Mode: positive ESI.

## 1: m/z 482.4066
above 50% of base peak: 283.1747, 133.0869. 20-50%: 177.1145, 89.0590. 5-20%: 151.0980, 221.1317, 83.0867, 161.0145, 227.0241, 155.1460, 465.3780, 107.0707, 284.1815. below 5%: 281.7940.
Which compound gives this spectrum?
Composition C25H56NO7+; not identified further. Observed at 4.4 min.

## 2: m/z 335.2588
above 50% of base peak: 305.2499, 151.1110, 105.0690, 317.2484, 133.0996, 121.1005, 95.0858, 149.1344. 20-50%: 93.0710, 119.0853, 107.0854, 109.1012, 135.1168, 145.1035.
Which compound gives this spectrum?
Composition C21H35O3+; not identified further. Observed at 3.6 min.

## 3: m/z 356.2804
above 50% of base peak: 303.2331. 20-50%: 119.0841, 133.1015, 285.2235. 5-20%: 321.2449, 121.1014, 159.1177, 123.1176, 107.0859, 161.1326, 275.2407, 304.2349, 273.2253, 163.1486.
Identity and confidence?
Ion C20H38NO4+, likely [M+NH4]+ of C20H34O4; structure open. Observed at 3.4 min.
Chance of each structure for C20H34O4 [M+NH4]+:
- CC(CCC1(C)C(C)CCC2(CO)C(CO)=CCCC21)CC(=O)O 22%
- something else 78%

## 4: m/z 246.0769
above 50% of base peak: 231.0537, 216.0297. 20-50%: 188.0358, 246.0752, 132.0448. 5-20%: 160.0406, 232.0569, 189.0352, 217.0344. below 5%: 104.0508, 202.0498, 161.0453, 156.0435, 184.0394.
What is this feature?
Ion C13H12NO4+, likely [M+H]+ of C13H11NO4; structure open. Observed at 2.6 min.
Chance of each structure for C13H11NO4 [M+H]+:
- Haplopine, COc1c2ccoc2nc2c(OC)c(O)ccc12 26%
- 4,8-dimethoxyfuro[2,3-b]quinolin-5-ol, COc1ccc(O)c2c(OC)c3ccoc3nc12 3%
- something else 71%

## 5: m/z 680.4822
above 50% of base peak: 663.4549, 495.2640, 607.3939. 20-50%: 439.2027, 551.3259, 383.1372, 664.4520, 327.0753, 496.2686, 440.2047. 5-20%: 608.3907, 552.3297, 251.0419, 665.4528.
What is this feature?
Composition C42H67NO4P+; not identified further. Likely class: Organic phosphoric acids and derivatives. Observed at 6.9 min.

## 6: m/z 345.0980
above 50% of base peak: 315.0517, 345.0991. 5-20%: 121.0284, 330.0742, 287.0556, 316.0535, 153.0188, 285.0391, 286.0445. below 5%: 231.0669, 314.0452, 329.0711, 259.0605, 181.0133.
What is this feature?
Ion C18H17O7+, likely [M+H]+ of C18H16O7; structure open. Likely class: Flavonoids. Observed at 3.2 min.

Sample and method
Acquired on: Maxis II HD Bruker q-TOF
Sample metadata: run type: standard
Study: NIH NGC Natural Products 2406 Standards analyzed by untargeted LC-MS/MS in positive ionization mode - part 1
Tags: Natural Products, NIH, Standards, Spectral libraries, Pure compounds
